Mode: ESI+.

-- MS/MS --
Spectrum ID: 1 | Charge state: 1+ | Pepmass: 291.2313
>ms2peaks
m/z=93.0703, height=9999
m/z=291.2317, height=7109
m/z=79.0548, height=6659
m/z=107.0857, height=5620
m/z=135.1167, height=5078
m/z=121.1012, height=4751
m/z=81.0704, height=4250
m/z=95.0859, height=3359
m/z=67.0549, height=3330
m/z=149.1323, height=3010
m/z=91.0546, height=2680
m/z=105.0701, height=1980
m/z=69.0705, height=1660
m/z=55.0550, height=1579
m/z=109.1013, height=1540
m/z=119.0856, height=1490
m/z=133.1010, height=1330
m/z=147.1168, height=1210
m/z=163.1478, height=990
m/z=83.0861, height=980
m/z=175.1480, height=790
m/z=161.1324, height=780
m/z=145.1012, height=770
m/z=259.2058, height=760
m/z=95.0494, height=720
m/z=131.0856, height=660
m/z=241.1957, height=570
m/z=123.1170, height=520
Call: The ion is C19H31O2+. Class: Fatty Acyls. Collision energy 27.5.
Peaks:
  291.2317 precursor
  259.2058 C18H27O+ loss of CH4O
  241.1957 C18H25+ loss of CH6O2
  175.1480 C13H19+
  163.1478 C12H19+
  161.1324 C12H17+
  149.1323 C11H17+
  147.1168 C11H15+
  145.1012 C11H13+
  135.1167 C10H15+
  133.1010 C10H13+
  131.0856 C10H11+
  123.1170 C9H15+
  121.1012 C9H13+
  119.0856 C9H11+
  109.1013 C8H13+
  107.0857 C8H11+
  105.0701 C8H9+
  95.0859 C7H11+
  95.0494 C6H7O+
  93.0703 C7H9+
  91.0546 C7H7+
  83.0861 C6H11+
  81.0704 C6H9+
  79.0548 C6H7+
  69.0705 C5H9+
  67.0549 C5H7+
  55.0550 C4H7+

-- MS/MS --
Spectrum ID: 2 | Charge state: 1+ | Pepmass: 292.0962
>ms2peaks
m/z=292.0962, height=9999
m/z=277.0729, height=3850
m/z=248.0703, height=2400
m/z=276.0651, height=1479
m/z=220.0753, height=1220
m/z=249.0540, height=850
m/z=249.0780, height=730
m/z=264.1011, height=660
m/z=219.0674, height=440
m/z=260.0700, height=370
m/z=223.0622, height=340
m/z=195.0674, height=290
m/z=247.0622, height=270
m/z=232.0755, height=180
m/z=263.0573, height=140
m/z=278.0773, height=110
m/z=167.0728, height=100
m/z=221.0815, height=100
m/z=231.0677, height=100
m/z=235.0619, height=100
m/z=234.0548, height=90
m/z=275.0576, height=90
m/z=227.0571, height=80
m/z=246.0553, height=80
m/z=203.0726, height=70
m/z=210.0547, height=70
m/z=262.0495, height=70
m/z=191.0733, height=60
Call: C18H13NO3, [M+H]+: Lysicamine or an isomer (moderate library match). COc1cc2ccnc3c2c(c1OC)-c1ccccc1C3=O. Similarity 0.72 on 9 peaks. Collision energy 27.5.
Peaks:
  292.0962 precursor
  277.0729 C17H11NO3+•
  276.0651 C17H10NO3+ loss of CH4
  264.1011 C17H14NO2+ loss of CO
  249.0780 C16H11NO2+•
  248.0703 C16H10NO2+ loss of C2H4O
  232.0755 C16H10NO+ loss of C2H4O2
  220.0753 C15H10NO+ loss of C3H4O2

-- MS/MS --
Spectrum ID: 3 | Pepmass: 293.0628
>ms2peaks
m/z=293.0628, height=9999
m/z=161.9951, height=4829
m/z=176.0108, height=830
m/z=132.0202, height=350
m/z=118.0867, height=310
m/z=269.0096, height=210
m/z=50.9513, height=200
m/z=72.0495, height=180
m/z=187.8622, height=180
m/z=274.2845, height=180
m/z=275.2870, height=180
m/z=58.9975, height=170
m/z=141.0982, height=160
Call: No annotation. Collision energy 27.5.

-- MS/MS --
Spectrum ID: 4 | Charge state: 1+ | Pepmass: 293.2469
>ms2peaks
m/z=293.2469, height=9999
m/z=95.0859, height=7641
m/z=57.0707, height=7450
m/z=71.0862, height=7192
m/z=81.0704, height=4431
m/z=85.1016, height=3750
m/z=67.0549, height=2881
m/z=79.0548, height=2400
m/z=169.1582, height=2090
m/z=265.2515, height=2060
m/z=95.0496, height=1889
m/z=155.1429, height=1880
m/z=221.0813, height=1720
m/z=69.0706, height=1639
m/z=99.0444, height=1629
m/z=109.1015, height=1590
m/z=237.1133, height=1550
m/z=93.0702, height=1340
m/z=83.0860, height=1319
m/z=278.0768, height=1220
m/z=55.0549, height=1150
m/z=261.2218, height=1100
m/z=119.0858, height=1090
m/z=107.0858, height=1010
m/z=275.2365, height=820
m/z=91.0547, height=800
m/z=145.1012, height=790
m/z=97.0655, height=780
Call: The ion is C19H33O2+. Collision energy 27.5.
Peaks:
  293.2469 precursor
  275.2365 C19H31O+ loss of H2O
  261.2218 C18H29O+ loss of CH4O
  169.1582 C11H21O+
  155.1429 C10H19O+
  145.1012 C11H13+
  119.0858 C9H11+
  109.1015 C8H13+
  107.0858 C8H11+
  99.0444 C5H7O2+
  97.0655 C6H9O+
  95.0859 C7H11+
  95.0496 C6H7O+
  93.0702 C7H9+
  91.0547 C7H7+
  85.1016 C6H13+
  83.0860 C6H11+
  81.0704 C6H9+
  79.0548 C6H7+
  71.0862 C5H11+
  69.0706 C5H9+
  67.0549 C5H7+
  57.0707 C4H9+
  55.0549 C4H7+

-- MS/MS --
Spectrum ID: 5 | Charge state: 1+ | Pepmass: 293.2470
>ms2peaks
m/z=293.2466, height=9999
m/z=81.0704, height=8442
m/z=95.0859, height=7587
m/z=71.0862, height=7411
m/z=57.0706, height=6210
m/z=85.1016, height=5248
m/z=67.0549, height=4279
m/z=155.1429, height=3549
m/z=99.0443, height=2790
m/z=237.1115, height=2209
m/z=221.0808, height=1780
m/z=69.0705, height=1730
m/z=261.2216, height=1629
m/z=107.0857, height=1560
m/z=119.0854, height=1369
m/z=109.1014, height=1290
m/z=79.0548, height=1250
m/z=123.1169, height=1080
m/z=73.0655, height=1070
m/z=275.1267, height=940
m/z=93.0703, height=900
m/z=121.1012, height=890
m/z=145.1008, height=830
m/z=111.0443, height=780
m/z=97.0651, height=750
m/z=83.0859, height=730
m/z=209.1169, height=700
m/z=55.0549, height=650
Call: The ion is C19H33O2+. Collision energy 27.5.
Peaks:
  293.2466 precursor
  261.2216 C18H29O+ loss of CH4O
  155.1429 C10H19O+
  145.1008 C11H13+
  123.1169 C9H15+
  121.1012 C9H13+
  119.0854 C9H11+
  111.0443 C6H7O2+
  109.1014 C8H13+
  107.0857 C8H11+
  99.0443 C5H7O2+
  97.0651 C6H9O+
  95.0859 C7H11+
  93.0703 C7H9+
  85.1016 C6H13+
  83.0859 C6H11+
  81.0704 C6H9+
  79.0548 C6H7+
  73.0655 C4H9O+
  71.0862 C5H11+
  69.0705 C5H9+
  67.0549 C5H7+
  57.0706 C4H9+
  55.0549 C4H7+

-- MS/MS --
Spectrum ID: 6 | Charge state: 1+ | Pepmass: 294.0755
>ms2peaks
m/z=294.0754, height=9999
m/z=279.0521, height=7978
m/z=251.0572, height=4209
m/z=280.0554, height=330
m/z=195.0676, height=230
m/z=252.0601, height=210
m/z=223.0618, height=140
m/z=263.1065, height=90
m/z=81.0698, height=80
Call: Ion C17H12NO4+, likely [M+H]+ of C17H11NO4; structure open. Collision energy 27.5.
Peaks:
  294.0754 precursor
  279.0521 C16H9NO4+•
  251.0572 C15H9NO3+•

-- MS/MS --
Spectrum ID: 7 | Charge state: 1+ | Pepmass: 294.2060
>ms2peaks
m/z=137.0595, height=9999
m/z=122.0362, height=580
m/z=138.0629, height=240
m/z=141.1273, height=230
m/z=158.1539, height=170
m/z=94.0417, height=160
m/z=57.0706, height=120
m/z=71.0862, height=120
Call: The ion is C17H28NO3+. Class: Phenols. Collision energy 27.5.
Peaks:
  137.0595 C8H9O2+

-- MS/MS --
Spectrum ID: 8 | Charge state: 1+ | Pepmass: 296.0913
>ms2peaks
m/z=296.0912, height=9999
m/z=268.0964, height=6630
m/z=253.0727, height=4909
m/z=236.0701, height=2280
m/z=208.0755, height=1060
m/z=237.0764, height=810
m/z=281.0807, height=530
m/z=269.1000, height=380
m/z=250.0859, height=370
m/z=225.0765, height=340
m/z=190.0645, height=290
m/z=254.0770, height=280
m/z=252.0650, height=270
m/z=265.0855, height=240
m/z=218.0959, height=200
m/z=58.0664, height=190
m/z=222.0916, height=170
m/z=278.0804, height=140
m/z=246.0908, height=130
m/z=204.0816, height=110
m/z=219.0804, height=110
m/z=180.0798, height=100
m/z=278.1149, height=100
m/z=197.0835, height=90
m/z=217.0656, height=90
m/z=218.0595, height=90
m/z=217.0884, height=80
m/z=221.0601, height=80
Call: Ion C17H14NO4+, likely [M+H]+ of C17H13NO4; structure open. Collision energy 27.5.
Peaks:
  296.0912 precursor
  268.0964 C16H14NO3+ loss of CO
  253.0727 C15H11NO3+•
  252.0650 C15H10NO3+ loss of C2H4O
  250.0859 C16H12NO2+ loss of CH2O2
  236.0701 C15H10NO2+ loss of C2H4O2
  208.0755 C14H10NO+ loss of C3H4O3
  190.0645 C14H8N+

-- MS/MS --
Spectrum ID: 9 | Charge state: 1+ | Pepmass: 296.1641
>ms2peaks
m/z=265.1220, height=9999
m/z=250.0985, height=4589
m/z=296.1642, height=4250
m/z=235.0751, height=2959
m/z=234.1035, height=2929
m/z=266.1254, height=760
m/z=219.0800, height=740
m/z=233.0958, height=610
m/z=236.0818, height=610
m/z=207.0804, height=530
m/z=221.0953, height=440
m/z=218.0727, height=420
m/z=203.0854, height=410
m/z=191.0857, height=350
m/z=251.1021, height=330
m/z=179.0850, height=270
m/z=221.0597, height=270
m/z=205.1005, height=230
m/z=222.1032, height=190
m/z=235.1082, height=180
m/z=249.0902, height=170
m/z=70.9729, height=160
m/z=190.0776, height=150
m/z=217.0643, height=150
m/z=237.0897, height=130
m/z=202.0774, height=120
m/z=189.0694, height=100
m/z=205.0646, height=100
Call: The ion is C19H22NO2+. Class: Aporphines. Collision energy 27.5.
Peaks:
  296.1642 precursor
  265.1220 C18H17O2+ loss of CH5N
  250.0985 C17H14O2+•
  234.1035 C17H14O+•
  233.0958 C17H13O+ loss of C2H9NO
  219.0800 C16H11O+ loss of C3H11NO
  207.0804 C15H11O+ loss of C4H11NO
  203.0854 C16H11+ loss of C3H11NO2

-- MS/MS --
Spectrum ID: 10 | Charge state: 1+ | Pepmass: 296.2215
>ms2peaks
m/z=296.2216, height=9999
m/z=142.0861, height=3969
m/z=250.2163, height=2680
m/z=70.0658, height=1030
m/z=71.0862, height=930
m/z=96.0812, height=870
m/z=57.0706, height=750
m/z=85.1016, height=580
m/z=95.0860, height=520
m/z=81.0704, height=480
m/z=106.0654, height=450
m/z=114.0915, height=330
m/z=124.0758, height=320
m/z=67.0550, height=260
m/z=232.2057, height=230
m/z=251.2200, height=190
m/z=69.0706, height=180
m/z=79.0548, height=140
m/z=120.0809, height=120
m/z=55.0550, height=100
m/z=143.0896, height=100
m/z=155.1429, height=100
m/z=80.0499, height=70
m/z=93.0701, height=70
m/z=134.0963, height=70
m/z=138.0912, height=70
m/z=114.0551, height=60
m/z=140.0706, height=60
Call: Ion C17H30NO3+, likely [M+H]+ of C17H29NO3; structure open. Class: Carboxylic acids and derivatives. Collision energy 27.5.
Peaks:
  296.2216 precursor
  250.2163 C16H28NO+ loss of CH2O2
  232.2057 C16H26N+ loss of CH2O2 + H2O
  142.0861 C7H12NO2+
  124.0758 C7H10NO+
  114.0915 C6H12NO+
  106.0654 C7H8N+
  96.0812 C6H10N+
  95.0860 C7H11+
  85.1016 C6H13+
  81.0704 C6H9+
  71.0862 C5H11+
  70.0658 C4H8N+
  69.0706 C5H9+
  67.0550 C5H7+
  57.0706 C4H9+

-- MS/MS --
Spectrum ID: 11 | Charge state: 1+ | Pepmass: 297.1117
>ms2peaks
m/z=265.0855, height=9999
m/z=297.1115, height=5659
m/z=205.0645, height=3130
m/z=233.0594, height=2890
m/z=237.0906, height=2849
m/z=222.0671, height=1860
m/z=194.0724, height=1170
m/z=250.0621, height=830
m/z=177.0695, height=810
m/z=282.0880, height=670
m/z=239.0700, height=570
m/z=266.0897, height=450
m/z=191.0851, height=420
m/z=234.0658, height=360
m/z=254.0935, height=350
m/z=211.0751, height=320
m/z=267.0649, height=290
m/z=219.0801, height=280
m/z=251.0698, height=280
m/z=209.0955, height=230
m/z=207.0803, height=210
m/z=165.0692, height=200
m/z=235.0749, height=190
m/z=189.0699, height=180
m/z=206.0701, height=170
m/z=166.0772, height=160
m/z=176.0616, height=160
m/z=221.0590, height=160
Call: Ion C18H17O4+, likely [M+H]+ of C18H16O4; structure open. Collision energy 27.5.
Peaks:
  297.1115 precursor
  265.0855 C17H13O3+ loss of CH4O
  239.0700 C15H11O3+ loss of C3H6O
  237.0906 C16H13O2+ loss of C2H4O2
  233.0594 C16H9O2+ loss of C2H8O2
  222.0671 C15H10O2+•
  205.0645 C15H9O+ loss of C3H8O3
  194.0724 C14H10O+•
  191.0851 C15H11+
  177.0695 C14H9+
Ranked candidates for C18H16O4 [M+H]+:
  5-(4-hydroxy-3-methoxyphenyl)-3-methoxynaphthalen-2-ol, COc1cc(-c2cccc3cc(O)c(OC)cc23)ccc1O, p=0.50
  2,3-dimethoxy-6-phenylnaphthalene-1,4-diol, COc1c(OC)c(O)c2cc(-c3ccccc3)ccc2c1O, p=0.09
  8-(4-hydroxy-3-methoxyphenyl)-3-methoxynaphthalen-2-ol, COc1cc(-c2cccc3cc(OC)c(O)cc23)ccc1O, p=0.07
  not listed, p=0.34

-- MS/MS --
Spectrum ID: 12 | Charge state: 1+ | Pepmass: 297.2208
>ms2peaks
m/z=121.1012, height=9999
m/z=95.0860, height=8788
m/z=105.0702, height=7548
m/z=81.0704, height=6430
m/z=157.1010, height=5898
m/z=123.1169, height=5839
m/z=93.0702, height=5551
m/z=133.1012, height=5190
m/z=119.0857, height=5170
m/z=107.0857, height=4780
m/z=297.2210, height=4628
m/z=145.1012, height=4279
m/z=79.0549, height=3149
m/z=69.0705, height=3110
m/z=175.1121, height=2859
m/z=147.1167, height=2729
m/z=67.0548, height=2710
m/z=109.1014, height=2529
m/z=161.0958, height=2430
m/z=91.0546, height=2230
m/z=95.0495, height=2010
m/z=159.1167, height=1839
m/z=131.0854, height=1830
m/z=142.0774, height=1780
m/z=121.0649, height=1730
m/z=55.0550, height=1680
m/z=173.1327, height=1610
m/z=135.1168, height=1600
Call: The ion is C21H29O+. Collision energy 27.5.
Peaks:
  297.2210 precursor
  175.1121 C12H15O+
  173.1327 C13H17+
  161.0958 C11H13O+
  159.1167 C12H15+
  157.1010 C12H13+
  147.1167 C11H15+
  145.1012 C11H13+
  142.0774 C11H10+•
  135.1168 C10H15+
  133.1012 C10H13+
  131.0854 C10H11+
  123.1169 C9H15+
  121.1012 C9H13+
  121.0649 C8H9O+
  119.0857 C9H11+
  109.1014 C8H13+
  107.0857 C8H11+
  105.0702 C8H9+
  95.0860 C7H11+
  95.0495 C6H7O+
  93.0702 C7H9+
  91.0546 C7H7+
  81.0704 C6H9+
  79.0549 C6H7+
  69.0705 C5H9+
  67.0548 C5H7+
  55.0550 C4H7+

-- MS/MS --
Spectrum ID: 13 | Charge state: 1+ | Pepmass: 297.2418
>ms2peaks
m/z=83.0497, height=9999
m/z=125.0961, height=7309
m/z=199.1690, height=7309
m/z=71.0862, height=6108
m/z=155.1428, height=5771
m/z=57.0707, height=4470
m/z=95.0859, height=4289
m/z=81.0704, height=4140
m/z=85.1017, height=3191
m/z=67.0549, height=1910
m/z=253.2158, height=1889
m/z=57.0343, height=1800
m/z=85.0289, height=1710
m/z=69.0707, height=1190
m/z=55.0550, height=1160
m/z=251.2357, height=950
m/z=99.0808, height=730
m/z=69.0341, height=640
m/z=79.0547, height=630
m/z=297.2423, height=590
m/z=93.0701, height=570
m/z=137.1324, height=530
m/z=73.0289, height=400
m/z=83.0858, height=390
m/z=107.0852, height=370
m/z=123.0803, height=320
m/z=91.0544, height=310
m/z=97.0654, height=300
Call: The ion is C18H33O3+. Collision energy 27.5.
Peaks:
  297.2423 precursor
  253.2158 C16H29O2+ loss of C2H4O
  199.1690 C12H23O2+ loss of C6H10O
  155.1428 C10H19O+
  137.1324 C10H17+
  125.0961 C8H13O+
  99.0808 C6H11O+
  95.0859 C7H11+
  93.0701 C7H9+
  85.1017 C6H13+
  85.0289 C4H5O2+
  83.0497 C5H7O+
  81.0704 C6H9+
  79.0547 C6H7+
  73.0289 C3H5O2+
  71.0862 C5H11+
  69.0707 C5H9+
  69.0341 C4H5O+
  67.0549 C5H7+
  57.0707 C4H9+
  57.0343 C3H5O+
  55.0550 C4H7+

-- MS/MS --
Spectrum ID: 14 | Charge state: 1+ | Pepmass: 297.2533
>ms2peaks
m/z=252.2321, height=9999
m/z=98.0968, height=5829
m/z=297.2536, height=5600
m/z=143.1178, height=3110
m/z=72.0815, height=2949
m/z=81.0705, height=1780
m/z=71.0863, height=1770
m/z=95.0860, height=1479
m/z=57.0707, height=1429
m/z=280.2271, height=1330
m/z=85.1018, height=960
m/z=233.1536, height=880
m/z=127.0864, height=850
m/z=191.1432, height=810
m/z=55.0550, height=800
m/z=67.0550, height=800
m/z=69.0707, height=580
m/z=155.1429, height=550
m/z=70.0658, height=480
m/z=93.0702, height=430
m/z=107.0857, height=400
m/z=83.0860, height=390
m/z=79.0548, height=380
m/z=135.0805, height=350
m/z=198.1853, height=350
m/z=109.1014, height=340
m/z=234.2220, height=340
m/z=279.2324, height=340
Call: Ion C17H33N2O2+; neutral C17H32N2O2, RDBE 3; structure open. Collision energy 27.5.
Peaks:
  297.2536 precursor
  280.2271 C17H30NO2+ loss of NH3
  252.2321 C16H30NO+ loss of CH3NO
  155.1429 C10H19O+
  143.1178 C7H15N2O+
  127.0864 C6H11N2O+
  107.0857 C8H11+
  98.0968 C6H12N+
  95.0860 C7H11+
  93.0702 C7H9+
  85.1018 C6H13+
  81.0705 C6H9+
  72.0815 C4H10N+
  71.0863 C5H11+
  70.0658 C4H8N+
  69.0707 C5H9+
  67.0550 C5H7+
  57.0707 C4H9+
  55.0550 C4H7+

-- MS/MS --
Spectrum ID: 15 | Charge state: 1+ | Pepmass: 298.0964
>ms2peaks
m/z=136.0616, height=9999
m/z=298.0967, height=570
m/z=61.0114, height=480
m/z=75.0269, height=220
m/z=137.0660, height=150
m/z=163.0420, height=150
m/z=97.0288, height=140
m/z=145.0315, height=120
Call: Neutral formula C11H15N5O3S ([M+H]+); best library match 5'-methylthioadenosine, SMILES CSCC1OC(n2cnc3c(N)ncnc32)C(O)C1O. (5-deoxyribonucleosides). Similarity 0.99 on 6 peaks. Collision energy 27.5.
Peaks:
  298.0967 precursor
  163.0420 C6H11O3S+ (piece *C1OC(CSC)C(O)C1O)
  145.0315 C6H9O2S+
  136.0616 C5H6N5+ protonated adenine
  97.0288 C5H5O2+
  75.0269 C3H7S+
  61.0114 C2H5S+

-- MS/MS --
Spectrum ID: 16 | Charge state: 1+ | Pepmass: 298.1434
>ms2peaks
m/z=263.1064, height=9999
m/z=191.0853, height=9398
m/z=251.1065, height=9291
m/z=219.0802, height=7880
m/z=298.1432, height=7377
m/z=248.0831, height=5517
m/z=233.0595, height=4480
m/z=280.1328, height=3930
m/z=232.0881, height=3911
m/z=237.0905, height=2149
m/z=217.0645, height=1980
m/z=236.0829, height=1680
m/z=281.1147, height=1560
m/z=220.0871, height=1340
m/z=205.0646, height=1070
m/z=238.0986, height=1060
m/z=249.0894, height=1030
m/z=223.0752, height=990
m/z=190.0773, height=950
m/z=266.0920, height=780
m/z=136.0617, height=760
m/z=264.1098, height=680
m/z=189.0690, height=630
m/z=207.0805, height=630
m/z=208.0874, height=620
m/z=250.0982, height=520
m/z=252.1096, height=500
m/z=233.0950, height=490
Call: Ion C18H20NO3+, likely [M+H]+ of C18H19NO3; structure open. Collision energy 27.5.
Peaks:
  298.1432 precursor
  280.1328 C18H18NO2+ loss of H2O
  263.1064 C18H15O2+ loss of H2O + NH3
  251.1065 C17H15O2+ loss of CH5NO
  248.0831 C17H12O2+•
  238.0986 C16H14O2+•
  237.0905 C16H13O2+ loss of C2H7NO
  236.0829 C16H12O2+•
  232.0881 C17H12O+•
  223.0752 C15H11O2+ loss of C3H9NO
  219.0802 C16H11O+ loss of C2H9NO2
  217.0645 C16H9O+ loss of C2H11NO2
  207.0805 C15H11O+ loss of C3H9NO2
  205.0646 C15H9O+ loss of C3H11NO2
  191.0853 C15H11+
Ranked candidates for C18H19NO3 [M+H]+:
  COc1cc2c3c(c1OC)-c1ccccc1CC3NCC2O (in silico), p=0.11
  not listed, p=0.89

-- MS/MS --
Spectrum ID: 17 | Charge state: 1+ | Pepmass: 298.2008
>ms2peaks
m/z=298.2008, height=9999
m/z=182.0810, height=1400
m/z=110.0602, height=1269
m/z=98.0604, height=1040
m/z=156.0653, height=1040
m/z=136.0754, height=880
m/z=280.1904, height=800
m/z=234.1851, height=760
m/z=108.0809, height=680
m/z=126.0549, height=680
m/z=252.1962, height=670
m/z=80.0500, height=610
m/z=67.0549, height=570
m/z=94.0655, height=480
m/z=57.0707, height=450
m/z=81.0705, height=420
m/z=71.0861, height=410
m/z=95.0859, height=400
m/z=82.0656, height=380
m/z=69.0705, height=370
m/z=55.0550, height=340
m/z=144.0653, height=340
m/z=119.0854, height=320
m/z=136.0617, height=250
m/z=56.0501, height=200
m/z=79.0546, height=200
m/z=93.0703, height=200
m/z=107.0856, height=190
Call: The ion is C16H28NO4+. Collision energy 27.5.
Peaks:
  298.2008 precursor
  280.1904 C16H26NO3+ loss of H2O
  252.1962 C15H26NO2+ loss of CH2O2
  234.1851 C15H24NO+ loss of CH2O2 + H2O
  182.0810 C9H12NO3+
  156.0653 C7H10NO3+
  144.0653 C6H10NO3+
  136.0754 C8H10NO+
  126.0549 C6H8NO2+
  119.0854 C9H11+
  110.0602 C6H8NO+
  108.0809 C7H10N+
  107.0856 C8H11+
  98.0604 C5H8NO+
  95.0859 C7H11+
  94.0655 C6H8N+
  93.0703 C7H9+
  82.0656 C5H8N+
  81.0705 C6H9+
  80.0500 C5H6N+
  79.0546 C6H7+
  71.0861 C5H11+
  69.0705 C5H9+
  67.0549 C5H7+
  57.0707 C4H9+
  56.0501 C3H6N+
  55.0550 C4H7+

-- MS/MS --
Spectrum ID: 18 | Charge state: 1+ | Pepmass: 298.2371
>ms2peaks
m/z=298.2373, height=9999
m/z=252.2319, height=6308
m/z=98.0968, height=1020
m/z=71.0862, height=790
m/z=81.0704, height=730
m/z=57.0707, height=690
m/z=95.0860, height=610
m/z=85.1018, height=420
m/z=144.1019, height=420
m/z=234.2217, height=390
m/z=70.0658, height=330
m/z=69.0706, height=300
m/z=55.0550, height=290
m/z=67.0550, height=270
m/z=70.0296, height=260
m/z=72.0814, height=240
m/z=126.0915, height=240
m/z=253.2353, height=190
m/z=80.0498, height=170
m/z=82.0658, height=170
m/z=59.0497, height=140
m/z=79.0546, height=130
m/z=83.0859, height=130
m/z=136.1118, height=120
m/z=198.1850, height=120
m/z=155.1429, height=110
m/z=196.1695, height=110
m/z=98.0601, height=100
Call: Ion C17H32NO3+, likely [M+H]+ of C17H31NO3; structure open. Collision energy 27.5.
Peaks:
  298.2373 precursor
  252.2319 C16H30NO+ loss of CH2O2
  234.2217 C16H28N+ loss of CH2O2 + H2O
  144.1019 C7H14NO2+
  98.0968 C6H12N+
  95.0860 C7H11+
  85.1018 C6H13+
  81.0704 C6H9+
  71.0862 C5H11+
  70.0658 C4H8N+
  70.0296 C3H4NO+
  69.0706 C5H9+
  67.0550 C5H7+
  57.0707 C4H9+
  55.0550 C4H7+

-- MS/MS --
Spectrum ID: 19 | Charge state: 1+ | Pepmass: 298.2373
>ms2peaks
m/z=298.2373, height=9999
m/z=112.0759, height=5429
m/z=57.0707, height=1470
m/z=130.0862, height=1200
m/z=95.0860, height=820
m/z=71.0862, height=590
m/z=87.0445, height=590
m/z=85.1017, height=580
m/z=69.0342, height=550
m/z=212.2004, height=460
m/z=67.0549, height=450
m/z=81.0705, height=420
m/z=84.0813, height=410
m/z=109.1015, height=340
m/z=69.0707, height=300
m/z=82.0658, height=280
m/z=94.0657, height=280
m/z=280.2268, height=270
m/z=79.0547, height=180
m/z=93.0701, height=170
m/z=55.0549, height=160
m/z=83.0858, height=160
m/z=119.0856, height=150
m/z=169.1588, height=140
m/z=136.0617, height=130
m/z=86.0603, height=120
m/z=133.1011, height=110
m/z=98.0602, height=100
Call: Level 3: related to the [M+H]+ ion of GABA-C11:0, CCCCCCCCCCC(=O)NCCCC(=O)O, with +C2H2 (+26.0157 Da). So [M+H]+ of C17H31NO3. Reads as C2H2 more (two carbons and a double bond). Treat the relationship as a lead only. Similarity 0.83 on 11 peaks. Collision energy 27.5.
Peaks:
  298.2373 precursor
  130.0862 C6H12NO2+
  112.0759 C6H10NO+
  109.1015 C8H13+
  95.0860 C7H11+
  93.0701 C7H9+
  87.0445 C4H7O2+
  86.0603 C4H8NO+
  85.1017 C6H13+
  83.0858 C6H11+
  81.0705 C6H9+
  71.0862 C5H11+
  69.0707 C5H9+
  69.0342 C4H5O+
  67.0549 C5H7+
  57.0707 C4H9+
  55.0549 C4H7+

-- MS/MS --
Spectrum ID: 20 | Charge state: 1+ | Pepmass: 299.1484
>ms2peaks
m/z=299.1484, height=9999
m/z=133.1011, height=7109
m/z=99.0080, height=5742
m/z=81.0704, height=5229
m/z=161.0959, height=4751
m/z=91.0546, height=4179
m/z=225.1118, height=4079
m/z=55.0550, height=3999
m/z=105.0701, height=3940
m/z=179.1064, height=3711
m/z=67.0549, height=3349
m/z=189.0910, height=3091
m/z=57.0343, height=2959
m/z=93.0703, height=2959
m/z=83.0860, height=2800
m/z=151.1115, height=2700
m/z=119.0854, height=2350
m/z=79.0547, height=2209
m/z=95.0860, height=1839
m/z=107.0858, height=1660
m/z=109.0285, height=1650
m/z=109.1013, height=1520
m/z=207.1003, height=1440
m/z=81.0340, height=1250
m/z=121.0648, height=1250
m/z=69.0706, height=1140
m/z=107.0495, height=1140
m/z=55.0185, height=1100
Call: Ion C15H23O6+, likely [M+H]+ of C15H22O6; structure open. Collision energy 27.5.
Peaks:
  299.1484 precursor
  225.1118 C12H17O4+ loss of C3H6O2
  189.0910 C12H13O2+
  179.1064 C11H15O2+
  161.0959 C11H13O+
  151.1115 C10H15O+
  133.1011 C10H13+
  121.0648 C8H9O+
  119.0854 C9H11+
  109.1013 C8H13+
  109.0285 C6H5O2+
  107.0858 C8H11+
  107.0495 C7H7O+
  105.0701 C8H9+
  99.0080 C4H3O3+
  95.0860 C7H11+
  93.0703 C7H9+
  91.0546 C7H7+
  83.0860 C6H11+
  81.0704 C6H9+
  81.0340 C5H5O+
  79.0547 C6H7+
  69.0706 C5H9+
  67.0549 C5H7+
  57.0343 C3H5O+
  55.0550 C4H7+
  55.0185 C3H3O+

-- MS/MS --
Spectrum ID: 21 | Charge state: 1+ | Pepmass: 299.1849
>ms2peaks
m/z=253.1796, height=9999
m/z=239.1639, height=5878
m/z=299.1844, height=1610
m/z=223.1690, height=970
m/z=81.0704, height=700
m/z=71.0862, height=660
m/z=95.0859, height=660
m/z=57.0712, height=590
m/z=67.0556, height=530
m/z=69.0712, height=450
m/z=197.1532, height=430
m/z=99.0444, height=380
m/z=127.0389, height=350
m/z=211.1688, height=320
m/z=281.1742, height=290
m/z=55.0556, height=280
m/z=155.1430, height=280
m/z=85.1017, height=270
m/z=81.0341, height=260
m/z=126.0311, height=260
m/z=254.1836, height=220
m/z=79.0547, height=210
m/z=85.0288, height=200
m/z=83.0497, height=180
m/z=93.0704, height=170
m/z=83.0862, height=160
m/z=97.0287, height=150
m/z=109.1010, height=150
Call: Ion C16H27O5+, likely [M+H]+ of C16H26O5; structure open. Collision energy 27.5.
Peaks:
  299.1844 precursor
  253.1796 C15H25O3+ loss of CH2O2
  239.1639 C14H23O3+ loss of C2H4O2
  223.1690 C14H23O2+ loss of C2H4O3
  197.1532 C12H21O2+
  95.0859 C7H11+
  81.0704 C6H9+
  71.0862 C5H11+

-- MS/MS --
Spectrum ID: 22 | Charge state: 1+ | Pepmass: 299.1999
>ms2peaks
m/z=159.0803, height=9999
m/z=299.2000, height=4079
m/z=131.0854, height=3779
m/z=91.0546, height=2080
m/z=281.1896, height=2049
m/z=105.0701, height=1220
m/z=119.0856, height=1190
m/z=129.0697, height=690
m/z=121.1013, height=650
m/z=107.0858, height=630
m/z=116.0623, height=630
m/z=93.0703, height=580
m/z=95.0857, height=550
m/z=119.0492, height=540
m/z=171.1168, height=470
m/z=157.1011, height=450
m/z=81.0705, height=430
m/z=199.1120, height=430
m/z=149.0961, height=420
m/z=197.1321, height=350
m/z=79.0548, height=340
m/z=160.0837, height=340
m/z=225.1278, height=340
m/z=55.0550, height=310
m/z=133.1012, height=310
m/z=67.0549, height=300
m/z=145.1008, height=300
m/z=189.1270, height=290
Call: The ion is C20H27O2+. Collision energy 27.5.
Peaks:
  299.2000 precursor
  281.1896 C20H25O+ loss of H2O
  199.1120 C14H15O+
  171.1168 C13H15+
  159.0803 C11H11O+
  157.1011 C12H13+
  149.0961 C10H13O+
  131.0854 C10H11+
  129.0697 C10H9+
  121.1013 C9H13+
  119.0856 C9H11+
  119.0492 C8H7O+
  107.0858 C8H11+
  105.0701 C8H9+
  95.0857 C7H11+
  93.0703 C7H9+
  91.0546 C7H7+
  81.0705 C6H9+

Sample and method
Organism listed for the study: Houttuynia cordata
Instrument: Q Exactive
Study: Reference metabolome of Houttuynia cordata, several tissues, redundant spectra removed
